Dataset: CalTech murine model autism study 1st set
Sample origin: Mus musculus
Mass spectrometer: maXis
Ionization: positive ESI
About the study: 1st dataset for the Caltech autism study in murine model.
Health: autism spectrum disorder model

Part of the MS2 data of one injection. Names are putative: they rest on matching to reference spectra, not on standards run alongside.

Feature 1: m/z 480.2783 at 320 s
- ++++, >70%: 480.277 [C26H42NO5S+ (precursor)]
- +++, 30-70%: 462.264 [C26H40NO4S+ (loss of H2O)], 126.023
- ++, 10-30%: 337.258 [C20H35NO3+•], 208.065, 175.148 [C13H19+], 355.262 [C24H35O2+], 161.133 [C12H17+]
- +, <10%: 463.273 [C26H41NO4S+•], 201.166 [C12H25S+]
Interpretation: The ion is C26H42NO5S+.

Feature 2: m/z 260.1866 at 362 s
- ++++, >70%: 243.158 [C13H23O4+ (loss of NH3)], 197.119
- +++, 30-70%: 179.106 [C11H15O2+ (loss of C2H11NO2)]
- ++, 10-30%: 127.111 [C8H15O+], 225.147 [C13H21O3+ (loss of H2O + NH3)], 155.110, 109.101 [C8H13+], 244.163, 198.120
- +, <10%: 98.975
Interpretation: Ion C13H26NO4+, likely [M+NH4]+ of C13H22O4; structure open.

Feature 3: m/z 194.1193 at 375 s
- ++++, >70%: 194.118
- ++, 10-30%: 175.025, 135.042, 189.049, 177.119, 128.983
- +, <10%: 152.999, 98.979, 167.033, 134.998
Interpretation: Unassigned.

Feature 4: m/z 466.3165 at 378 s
- ++++, >70%: 412.284 [C26H38NO3+ (loss of 3 H2O)]
- +++, 30-70%: 430.294 [C26H40NO4+ (loss of 2 H2O)]
- ++, 10-30%: 413.292 [C26H39NO3+•], 466.314 [C26H44NO6+ (precursor)], 337.251 [C24H33O+], 431.295, 414.289, 338.258 [C24H34O+•], 237.161, 448.313
Interpretation: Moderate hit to glycocholic acid, CC(CCC(=O)NCC(=O)O)C1CCC2C3C(O)CC4CC(O)CCC4(C)C3CC(O)C12C; C26H43NO6 as [M+H]+. The formula is firmer than the structure. Could also be glycohyocholic acid (CC(CCC(=O)NCC(=O)O)C1CCC2C3C(O)C(O)C4CC(O)CCC4(C)C3CCC12C).

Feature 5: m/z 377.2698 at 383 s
- ++++, >70%: 341.248 [C23H33O2+ (loss of 2 H2O)]
- ++, 10-30%: 342.249, 231.136 [C15H19O2+], 359.260, 159.115 [C12H15+], 360.262, 323.237 [C23H31O+ (loss of 3 H2O)], 213.165, 239.177, 202.956
Interpretation: The ion is C23H37O4+. Class: Steroids and steroid derivatives.

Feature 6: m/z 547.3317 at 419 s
- ++++, >70%: 413.341 [C25H49O2S+], 493.297 [C28H45O5S+ (loss of 3 H2O)]
- +++, 30-70%: 395.332 [C25H47OS+], 511.310 [C28H47O6S+ (loss of 2 H2O)], 431.353 [C25H51O3S+], 414.341
- ++, 10-30%: 512.306, 377.319, 475.292, 396.333
Interpretation: Ion C28H51O8S+, likely [M+H]+ of C28H50O8S; structure open.

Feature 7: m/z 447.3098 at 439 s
- ++++, >70%: 447.310 [C27H43O5+ (precursor)], 411.290 [C27H39O3+ (loss of 2 H2O)]
- +++, 30-70%: 429.300 [C27H41O4+ (loss of H2O)]
- ++, 10-30%: 416.233, 445.297, 393.275 [C27H37O2+ (loss of 3 H2O)], 145.104, 241.157 [C17H21O+], 268.183 [C19H24O+•], 366.289 [C26H38O+•]
Interpretation: The ion is C27H43O5+.
Structure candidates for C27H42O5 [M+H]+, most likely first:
0.22 CC(CCC(=O)O)C1CCC2(C)C3C(=O)CC4C(C)(C)C(O)CCC4(C)C3C(=O)CC12C
0.78 not listed

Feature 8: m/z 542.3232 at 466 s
- ++++, >70%: 184.074
- +++, 30-70%: 542.324 [C28H49NO7P+ (precursor)]
- +, <10%: 125.000 [C2H6O4P+], 185.073
Interpretation: Lipid: LPC 20:5 (C28H48NO7P, [M+H]+).

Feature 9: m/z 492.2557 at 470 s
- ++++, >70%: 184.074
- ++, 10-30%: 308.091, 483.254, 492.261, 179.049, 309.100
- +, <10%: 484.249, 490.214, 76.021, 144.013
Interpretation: No confident match or formula.

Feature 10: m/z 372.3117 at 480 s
- ++++, >70%: 372.311 [C21H42NO4+ (precursor)]
- ++, 10-30%: 85.029 [C4H5O2+]
- +, <10%: 313.237 [C18H33O4+ (loss of C3H9N)], 86.031, 173.136, 370.212, 209.028, 222.062, 346.981, 367.846
Interpretation: The ion is C21H42NO4+.

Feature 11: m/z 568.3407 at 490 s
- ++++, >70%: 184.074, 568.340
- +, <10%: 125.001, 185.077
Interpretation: The ion is C30H51NO7P+. Class: Glycerophospholipids.

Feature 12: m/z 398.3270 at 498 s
- ++++, >70%: 398.327 [C23H44NO4+ (precursor)]
- ++, 10-30%: 85.028 [C4H5O2+]
- +, <10%: 379.308 [C23H41NO3+•], 144.102 [C7H14NO2+], 255.157 [C14H23O4+], 337.190, 121.103, 237.223, 104.111, 347.330
Interpretation: The ion is C23H44NO4+.
